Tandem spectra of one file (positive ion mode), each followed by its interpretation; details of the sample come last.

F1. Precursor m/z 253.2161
82.982 44
107.085 54 C8H11+
109.101 77 C8H13+
123.080 100 C8H11O+
123.117 47 C9H15+
Composition C16H29O2+; not identified further. Observed at 91 s. CE 30.

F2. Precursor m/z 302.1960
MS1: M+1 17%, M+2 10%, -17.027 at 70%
61.903 46
93.070 49 C7H9+
97.064 57 C6H9O+
99.044 100 C5H7O2+
139.075 61 C8H11O2+
159.014 54
170.936 53
Composition C15H28NO5+; not identified further. Observed at 88 s. CE 30.

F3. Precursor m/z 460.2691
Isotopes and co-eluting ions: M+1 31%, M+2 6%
69.033 3
88.112 2
102.127 1
107.085 1
111.044 2
119.085 100 C9H11+
120.088 1
129.054 5 C6H9O3+
133.065 3
135.080 32 C9H11O+
147.065 3
281.138 4 C15H21O5+
415.212 4
Precursor ion composition C26H38NO6+; no structure assigned. Observed at 89 s. CE 30.

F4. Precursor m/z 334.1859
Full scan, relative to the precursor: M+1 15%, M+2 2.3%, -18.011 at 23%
97.065 100 C6H9O+
99.044 53 C5H7O2+
101.059 34 C5H9O2+
109.878 28
111.045 21 C6H7O2+
111.080 33 C7H11O+
113.060 85 C6H9O2+
115.075 28 C6H11O2+
131.070 36 C6H11O3+
152.146 21
169.086 36 C9H13O3+
Composition C15H28NO7+; not identified further. Observed at 86 s. CE 30.

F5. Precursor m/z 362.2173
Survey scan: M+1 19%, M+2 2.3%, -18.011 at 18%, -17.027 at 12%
57.033 41 C3H5O+
79.894 35
83.090 34
97.065 69 C6H9O+
99.044 100 C5H7O2+
101.060 78 C5H9O2+
109.117 35
111.080 43 C7H11O+
113.059 37 C6H9O2+
115.075 62 C6H11O2+
123.080 45 C8H11O+
131.017 40
Composition C17H32NO7+; not identified further. Observed at 97 s. CE 30.
Candidates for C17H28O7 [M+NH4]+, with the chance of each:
[6-oxo-6-(2-prop-2-enoyloxyethoxy)hexyl] 6-hydroxyhexanoate, C=CC(=O)OCCOC(=O)CCCCCOC(=O)CCCCCO: 0.11
C=CC(=O)OCCCOC(C1COC(C)(C)O1)C1COC(C)(C)O1: 0.04
not listed: 0.85

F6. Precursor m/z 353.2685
73.018 54
109.100 100 C8H13+
123.081 81 C8H11O+
Composition C21H37O4+; not identified further. This ion alone may not settle the call. Observed at 89 s. CE 30.

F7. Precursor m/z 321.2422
123.117 100 C9H15+
138.155 64
140.964 58
187.892 64
303.231 95 C20H31O2+ (loss of H2O)
Composition C20H33O3+; not identified further. Observed at 85 s. CE 30.

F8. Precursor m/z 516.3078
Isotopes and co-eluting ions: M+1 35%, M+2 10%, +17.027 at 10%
86.097 7 C5H12N+
88.112 13 C5H14N+
102.128 13 C6H16N+
104.107 71 C5H14NO+
118.059 6
148.874 6
184.073 100 C5H15NO4P+
498.297 11 C26H45NO6P+ (loss of H2O)
LPC 18:4, C26H46NO7P, [M+H]+; lysophosphatidylcholine by its class-specific fragments. Observed at 96 s. CE 30.

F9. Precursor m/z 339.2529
54.066 56
81.070 59 C6H9+
95.086 64 C7H11+
109.101 100 C8H13+
135.116 93 C10H15+
149.023 99
169.121 53 C10H17O2+
Composition C20H35O4+; not identified further. Observed at 92 s. CE 30.

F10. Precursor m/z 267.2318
69.070 78 C5H9+
109.102 90 C8H13+
121.101 97 C9H13+
123.117 100 C9H15+
153.802 66
173.096 74
Composition C17H31O2+; not identified further. Observed at 96 s. CE 30.
Candidates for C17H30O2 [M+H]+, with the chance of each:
[(4E)-5,9-dimethyldeca-4,8-dienyl] 3-methylbutanoate, CC(C)=CCCC(C)=CCCCOC(=O)CC(C)C: 0.10
(2,9-dimethyl-6-propan-2-yldeca-5,8-dienyl) acetate, CC(=O)OCC(C)CCC=C(CC=C(C)C)C(C)C: 0.04
not listed: 0.86

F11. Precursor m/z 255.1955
101.012 60
111.044 96 C6H7O2+
120.855 57
123.080 100 C8H11O+
167.108 58
195.139 60
237.185 93 C15H25O2+ (loss of H2O)
Composition C15H27O3+; not identified further. Observed at 93 s. CE 30.

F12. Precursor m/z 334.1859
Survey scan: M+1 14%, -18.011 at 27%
69.070 27 C5H9+
97.065 100 C6H9O+
99.044 33 C5H7O2+
101.059 33 C5H9O2+
111.044 31 C6H7O2+
113.060 62 C6H9O2+
115.075 44 C6H11O2+
Composition C15H28NO7+; not identified further. Observed at 99 s. CE 30.

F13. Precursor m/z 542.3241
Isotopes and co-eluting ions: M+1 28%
86.096 2
104.107 1
184.073 100 C5H15NO4P+
185.076 1
Composition C28H49NO7P+; not identified further. Observed at 99 s. CE 30.

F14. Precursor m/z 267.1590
83.086 39 C6H11+
95.085 47 C7H11+
121.101 58 C9H13+
123.080 100 C8H11O+
137.096 42 C9H13O+
169.086 62 C9H13O3+ (loss of C6H10O)
182.101 41
185.132 39 C14H17+ (loss of CH6O4)
186.989 42
249.184 76
Composition C15H23O4+; not identified further. Observed at 85 s. CE 30.
Candidates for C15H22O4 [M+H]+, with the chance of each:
CCC(C)(C)C(=O)OC1C2CC3C1OC(=O)C3(C)C2: 0.13
Deoxyartemisinin, CC1CCC2C(C)C(=O)OC3OC4(C)CCC1C32O4: 0.04
not listed: 0.83

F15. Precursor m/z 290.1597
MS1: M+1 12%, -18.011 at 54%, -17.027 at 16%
99.044 15 C5H7O2+
113.990 16
127.075 25 C7H11O2+
169.085 100 C9H13O3+
185.117 25 C10H17O3+
211.903 15
227.128 27 C12H19O4+ (loss of CH5NO2)
282.886 16
Likely formula C13H20O6 ([M+NH4]+, ion C13H24NO6+). Observed at 93 s. CE 30.

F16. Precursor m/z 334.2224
57.033 23 C3H5O+
69.069 19 C5H9+
95.086 24 C7H11+
97.065 100 C6H9O+
99.044 28 C5H7O2+
101.060 39 C5H9O2+
102.092 23
113.060 62 C6H9O2+
115.075 38 C6H11O2+
123.080 24 C8H11O+
131.070 29 C6H11O3+
169.086 34 C9H13O3+
216.803 20
311.914 19
Composition C16H32NO6+; not identified further. Observed at 88 s. CE 30.

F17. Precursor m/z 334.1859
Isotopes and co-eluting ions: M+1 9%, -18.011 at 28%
68.036 19
95.085 28 C7H11+
97.064 100 C6H9O+
99.044 22 C5H7O2+
101.059 51 C5H9O2+
109.065 27 C7H9O+
111.045 24
111.081 32 C7H11O+
113.060 71 C6H9O2+
115.076 30 C6H11O2+
123.080 33 C8H11O+
131.071 36 C6H11O3+
137.096 27 C9H13O+
137.837 21
169.086 31 C9H13O3+
317.979 21
Composition C15H28NO7+; not identified further. Observed at 93 s. CE 30.

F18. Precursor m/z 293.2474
92.114 91
109.101 100 C8H13+
123.081 100 C8H11O+
193.097 94
Composition C19H33O2+; not identified further. Observed at 94 s. CE 30.

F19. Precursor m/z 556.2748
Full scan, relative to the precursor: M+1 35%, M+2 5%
81.070 14 C6H9+
83.085 2
88.112 2
99.080 4
127.039 2
133.086 1
153.091 5 C9H13O2+
155.106 4
171.102 1
225.112 100 C12H17O4+
226.116 3
395.206 8 C21H31O7+
467.227 12 C24H35O9+ (loss of C3H7NO2)
Likely formula C27H38O11 ([M+NH4]+, ion C27H42NO11+). Observed at 88 s. CE 30.
Candidates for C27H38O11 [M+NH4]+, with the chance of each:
C=CC(=O)OCC(CC)(COCCC(=O)OCC(CC)(COC(=O)C=C)COC(=O)C=C)COC(=O)C=C: 0.46
C=CC(=O)OCCC(=O)OCC(CC)(COCC(CC)(COC(=O)C=C)COC(=O)C=C)COC(=O)C=C (in silico): 0.04
not listed: 0.50

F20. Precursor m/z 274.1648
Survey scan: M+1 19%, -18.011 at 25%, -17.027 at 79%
74.920 43
89.908 46
101.060 45 C5H9O2+
113.060 80 C6H9O2+
193.123 66 C12H17O2+ (loss of CH7NO3)
211.134 53
221.117 49 C13H17O3+ (loss of 2 H2O + NH3)
239.128 100 C13H19O4+ (loss of H2O + NH3)
Likely formula C13H20O5 ([M+NH4]+, ion C13H24NO5+). Observed at 90 s. CE 30.

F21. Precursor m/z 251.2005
95.050 24 C6H7O+
95.086 25 C7H11+
123.081 35 C8H11O+
151.112 100 C10H15O+
152.079 22
251.199 100 precursor
Composition C16H27O2+; not identified further. Observed at 86 s. CE 30.

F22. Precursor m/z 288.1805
88.075 39 C4H10NO+
93.948 17
106.086 100 C4H12NO2+
Composition C14H26NO5+; not identified further. Observed at 96 s. CE 30.

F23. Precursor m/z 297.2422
109.101 68 C8H13+
127.111 100 C8H15O+
153.127 57 C10H17O+
159.951 38
168.803 36
279.230 55
Composition C18H33O3+; not identified further. Observed at 88 s. CE 30.
Candidates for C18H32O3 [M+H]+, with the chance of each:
CCCCCCCC(=O)OC1CC2CCC1(C)OC2(C)C: 0.15
not listed: 0.85

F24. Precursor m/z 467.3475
55.018 28 C3H3O+
81.070 31 C6H9+
84.081 48 C5H10N+
99.080 12 C6H11O+
101.893 6
102.091 12 C5H12NO+
110.096 8 C7H12N+
123.117 11 C9H15+
153.091 9 C9H13O2+
155.107 7 C9H15O2+
166.159 41 C11H20N+
184.073 12 C9H12O4+•
184.169 14 C11H22NO+
202.211 5
225.112 75 C12H17O4+
302.197 6
369.929 5
424.303 6
467.350 100 precursor
Composition C26H47N2O5+; not identified further. This ion alone may not settle the call. Observed at 87 s. CE 30.

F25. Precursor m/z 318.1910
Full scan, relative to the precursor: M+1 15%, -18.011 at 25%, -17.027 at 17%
78.952 21
97.065 100 C6H9O+
99.044 98 C5H7O2+
101.060 50 C5H9O2+
111.044 28 C6H7O2+
113.059 38 C6H9O2+
115.075 51 C6H11O2+
127.847 20
131.999 25
157.088 24 C11H11N+•
Composition C15H28NO6+; not identified further. Observed at 94 s. CE 30.

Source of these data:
Species: Caenorhabditis elegans
Instrument: Thermo Orbitrap ID-X Tribrid
Study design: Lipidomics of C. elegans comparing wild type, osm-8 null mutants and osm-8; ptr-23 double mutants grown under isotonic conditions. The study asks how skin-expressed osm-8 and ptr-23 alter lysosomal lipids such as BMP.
Material: whole worms (day 1 adults)
Time: day 1 adult
Method: positive mode lipidomics, C18
Genotype: osm-8(dr170) mutant
Medium: NGM plates with OP50, 51 mM NaCl
Study: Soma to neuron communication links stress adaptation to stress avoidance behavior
